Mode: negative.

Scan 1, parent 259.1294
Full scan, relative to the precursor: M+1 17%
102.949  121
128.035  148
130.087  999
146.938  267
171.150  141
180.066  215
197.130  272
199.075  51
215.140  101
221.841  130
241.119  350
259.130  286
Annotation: Assigned ions: 241.119 C11H17N2O4-, 197.130 C10H17N2O2-, 130.087 C6H12NO2-. Likely formula C11H20N2O5 ([M-H]-, ion C11H19N2O5-). Class: Carboxylic acids and derivatives. Estimated probability 0.96. It comes off at 2.3 min. CE 30.
Structure candidates for C11H20N2O5 [M-H]-, most likely first: Glu-Leu, CC(C)CC(NC(=O)C(N)CCC(=O)O)C(=O)O (22%); glutamylisoleucine, CCC(C)C(NC(=O)C(N)CCC(=O)O)C(=O)O (11%); other (67%)

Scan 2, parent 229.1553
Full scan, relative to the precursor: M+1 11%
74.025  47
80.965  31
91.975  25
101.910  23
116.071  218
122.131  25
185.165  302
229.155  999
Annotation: Peaks explained: 185.165 C10H21N2O-, 116.071 C5H10NO2-, 74.025 C2H4NO2-. Likely formula C11H22N2O3 ([M-H]-, ion C11H21N2O3-). Class: Carboxylic acids and derivatives. Estimated probability 0.98. It comes off at 2.9 min. CE 30.
Structure candidates for C11H22N2O3 [M-H]-, most likely first: Leucylvaline, CC(C)CC(N)C(=O)NC(C(=O)O)C(C)C (26%); H-Ile-Val-OH, CCC(C)C(N)C(=O)NC(C(=O)O)C(C)C (12%); other (62%)

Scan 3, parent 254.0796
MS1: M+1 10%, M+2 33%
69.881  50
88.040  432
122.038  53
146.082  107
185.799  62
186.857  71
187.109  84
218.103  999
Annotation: Peaks explained: 218.103 C9H16NO5-, 146.082 C6H12NO3-, 122.038 C4H9ClNO-, 88.040 C3H6NO2-. pantothenic acid, CC(C)(CO)C(O)C(=O)NCCC(=O)O; C9H17NO5, [M+Cl]-. No standard was run. Class: Organooxygen compounds. Estimated probability 0.94. It comes off at 2.2 min. CE 30.
Structure candidates for C9H17NO5 [M+Cl]-, most likely first: pantothenic acid, CC(C)(CO)C(O)C(=O)NCCC(=O)O (94%); other (6%)

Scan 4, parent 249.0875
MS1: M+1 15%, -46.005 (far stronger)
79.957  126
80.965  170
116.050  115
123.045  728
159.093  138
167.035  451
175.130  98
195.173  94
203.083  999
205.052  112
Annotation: Peaks explained: 203.083 C11H11N2O2-, 123.045 C7H7O2-. Composition C12H13N2O4-; not identified further. Estimated probability 1.00. It comes off at 3.1 min. CE 30.

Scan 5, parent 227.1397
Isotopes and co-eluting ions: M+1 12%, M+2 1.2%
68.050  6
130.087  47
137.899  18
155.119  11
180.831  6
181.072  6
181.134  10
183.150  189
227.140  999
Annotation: Fragment formulas: 183.150 C10H19N2O-, 181.134 C10H17N2O-, 155.119 C8H15N2O-, 130.087 C6H12NO2-. Composition C11H19N2O3-; not identified further. Class: Carboxylic acids and derivatives. Estimated probability 1.00. It comes off at 2.6 min. CE 30.

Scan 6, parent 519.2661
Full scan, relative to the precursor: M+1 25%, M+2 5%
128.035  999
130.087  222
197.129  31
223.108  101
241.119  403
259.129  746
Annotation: Fragment formulas: 259.129 C11H19N2O5-, 241.119 C11H17N2O4-, 223.108 C11H15N2O3-, 130.087 C6H12NO2-, 128.035 C5H6NO3-. Composition C22H39N4O10-; not identified further. Class: Carboxylic acids and derivatives. Estimated probability 0.99. It comes off at 3.2 min. CE 30.

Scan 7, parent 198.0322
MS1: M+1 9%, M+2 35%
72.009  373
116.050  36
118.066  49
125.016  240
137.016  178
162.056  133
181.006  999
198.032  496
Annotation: Peaks explained: 181.006 C9H6ClO2-, 137.016 C8H6Cl-, 125.016 C7H6Cl-, 72.009 C2H2NO2-. Composition C9H9ClNO2-; not identified further. Class: Carboxylic acids and derivatives. Estimated probability 1.00. It comes off at 3.1 min. CE 30.

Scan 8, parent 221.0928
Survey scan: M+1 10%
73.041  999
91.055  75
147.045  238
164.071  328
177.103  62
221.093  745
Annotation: Main product ions: 164.071 C9H10NO2-, 147.045 C9H7O2-, 91.055 C7H7-, 73.041 C2H5N2O-. Composition C11H13N2O3-; not identified further. Estimated probability 1.00. It comes off at 3.1 min. CE 30.

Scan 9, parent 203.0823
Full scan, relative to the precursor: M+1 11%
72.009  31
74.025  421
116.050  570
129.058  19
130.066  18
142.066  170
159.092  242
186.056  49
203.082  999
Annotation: The precursor loses CO2 (carbon dioxide) to 159.092. Diagnostic: 74.025 glycinate. [M-H]- of Tryptophan (C11H12N2O2); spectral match. NC(Cc1c[nH]c2ccccc12)C(=O)O. Class: Organoheterocyclic compounds / Indoles and derivatives. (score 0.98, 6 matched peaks) Possibly an in-source product of scan 4. It comes off at 3.1 min. CE 30.

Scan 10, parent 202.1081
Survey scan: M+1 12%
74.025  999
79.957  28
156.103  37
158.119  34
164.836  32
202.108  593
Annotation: Composition C9H16NO4-; not identified further. Class: Carboxylic acids and derivatives. Estimated probability 0.99. It comes off at 3.1 min. CE 30.

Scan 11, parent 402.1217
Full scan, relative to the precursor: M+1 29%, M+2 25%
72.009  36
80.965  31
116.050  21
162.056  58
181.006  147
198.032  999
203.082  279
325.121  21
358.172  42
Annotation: Peaks explained: 203.082 C11H11N2O2-, 198.032 C9H9ClNO2-, 181.006 C9H6ClO2-, 162.056 C9H8NO2-. Composition C20H21ClN3O4-; not identified further. Estimated probability 0.97. It comes off at 3.1 min. CE 30.

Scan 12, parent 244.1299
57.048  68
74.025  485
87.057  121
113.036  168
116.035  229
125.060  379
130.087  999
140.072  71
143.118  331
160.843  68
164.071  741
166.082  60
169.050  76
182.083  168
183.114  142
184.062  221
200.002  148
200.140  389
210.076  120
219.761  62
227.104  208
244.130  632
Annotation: Assigned ions: 200.140 C9H18N3O2-, 164.071 C9H10NO2-, 130.087 C6H12NO2-, 74.025 C2H4NO2-. Likely formula C10H19N3O4 ([M-H]-, ion C10H18N3O4-). Estimated probability 0.98. It comes off at 2.7 min. CE 30.

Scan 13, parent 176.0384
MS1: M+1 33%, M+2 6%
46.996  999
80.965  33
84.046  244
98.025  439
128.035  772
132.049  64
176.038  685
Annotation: [M-H]- of N-formyl-l-methionine (C6H11NO3S); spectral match. CSCCC(NC=O)C(=O)O A positional isomer or stereoisomer could give the same spectrum. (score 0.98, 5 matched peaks). It comes off at 3.0 min. CE 30.

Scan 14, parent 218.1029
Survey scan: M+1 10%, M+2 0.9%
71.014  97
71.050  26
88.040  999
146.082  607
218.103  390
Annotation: Peaks explained: 146.082 C6H12NO3-, 88.040 C3H6NO2-, 71.014 C3H3O2-. pantothenic acid, CC(C)(CO)C(O)C(=O)NCCC(=O)O; C9H17NO5, [M-H]-. No standard was run. Estimated probability 0.97. It comes off at 2.2 min. CE 30.
Structure candidates for C9H17NO5 [M-H]-, most likely first: pantothenic acid, CC(C)(CO)C(O)C(=O)NCCC(=O)O (97%); other (3%)

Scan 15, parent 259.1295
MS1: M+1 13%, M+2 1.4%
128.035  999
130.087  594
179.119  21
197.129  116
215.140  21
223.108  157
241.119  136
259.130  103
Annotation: Composition C11H19N2O5-; not identified further. Class: Carboxylic acids and derivatives. Estimated probability 1.00. It comes off at 3.1 min. CE 30.

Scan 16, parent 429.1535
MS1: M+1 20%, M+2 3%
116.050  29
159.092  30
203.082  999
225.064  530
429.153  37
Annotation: Composition C22H22N4NaO4-; not identified further. Another ion of the same compound would help confirm this. Estimated probability 0.97. It comes off at 3.1 min. CE 30.

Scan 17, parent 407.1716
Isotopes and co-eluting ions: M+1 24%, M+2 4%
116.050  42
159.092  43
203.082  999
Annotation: Assigned ions: 203.082 C11H11N2O2-, 159.092 C10H11N2-, 116.050 C8H6N-. Composition C22H23N4O4-; not identified further. Class: Carboxylic acids and derivatives. Estimated probability 0.99. It comes off at 3.1 min. CE 30.

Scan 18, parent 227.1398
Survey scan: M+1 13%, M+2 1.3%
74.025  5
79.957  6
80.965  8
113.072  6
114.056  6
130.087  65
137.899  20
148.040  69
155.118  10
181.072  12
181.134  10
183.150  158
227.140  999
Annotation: Peaks explained: 183.150 C10H19N2O-, 181.134 C10H17N2O-, 155.118 C8H15N2O-, 130.087 C6H12NO2-, 113.072 C5H9N2O-. Composition C11H19N2O3-; not identified further. Class: Carboxylic acids and derivatives. Estimated probability 1.00. It comes off at 3.0 min. CE 30.

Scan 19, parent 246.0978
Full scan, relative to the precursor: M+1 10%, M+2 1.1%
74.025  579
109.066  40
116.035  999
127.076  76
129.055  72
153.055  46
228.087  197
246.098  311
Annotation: Peaks explained: 116.035 C4H6NO3-, 74.025 C2H4NO2-. Likely formula C10H17NO6 ([M-H]-, ion C10H16NO6-). Class: Carboxylic acids and derivatives. Estimated probability 1.00. It comes off at 2.4 min. CE 30.
Structure candidates for C10H17NO6 [M-H]-, most likely first: O=C(O)CCCCC(O)CC(=O)NCC(=O)O (in silico) (21%); other (79%)

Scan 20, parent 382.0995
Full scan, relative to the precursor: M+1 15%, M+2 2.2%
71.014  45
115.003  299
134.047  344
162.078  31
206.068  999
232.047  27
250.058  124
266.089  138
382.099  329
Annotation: Main product ions: 206.068 C8H8N5O2-, 134.047 C5H4N5-. Putatively S-N6-succinyladenosine (C14H17N5O8, [M-H]-): O=C(O)C(CC(=O)O)Nc1ncnc2c1ncn2C1OC(CO)C(O)C1O. (Nucleosides, nucleotides, and analogues > Purine nucleosides). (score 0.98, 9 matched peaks). It comes off at 2.5 min. CE 30.

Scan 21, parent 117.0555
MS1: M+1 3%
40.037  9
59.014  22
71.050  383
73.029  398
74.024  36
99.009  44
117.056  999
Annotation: Composition C5H9O3-; not identified further. Estimated probability 1.00. It comes off at 3.0 min. CE 30.

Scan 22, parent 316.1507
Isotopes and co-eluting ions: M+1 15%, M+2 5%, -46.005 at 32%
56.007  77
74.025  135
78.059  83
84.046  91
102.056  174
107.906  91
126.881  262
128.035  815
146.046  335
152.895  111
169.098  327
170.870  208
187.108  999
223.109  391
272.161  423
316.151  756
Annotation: Fragment formulas: 272.161 C12H22N3O4-, 187.108 C8H15N2O3-, 128.035 C5H6NO3-. Composition C13H22N3O6-; not identified further. Estimated probability 1.00. It comes off at 2.1 min. CE 30.

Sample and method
Source: Mus musculus
Acquired on: Thermo Orbitrap Exploris 120
Study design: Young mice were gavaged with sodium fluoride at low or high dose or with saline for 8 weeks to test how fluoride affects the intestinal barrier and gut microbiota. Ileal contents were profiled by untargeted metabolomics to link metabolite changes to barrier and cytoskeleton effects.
Dose: 0 mg/kg
Extract: 80% methanol-water
Treatment: saline control (gavage)
Material: ileal contents
Time: 8 weeks
Strain: C57BL/6J
Project: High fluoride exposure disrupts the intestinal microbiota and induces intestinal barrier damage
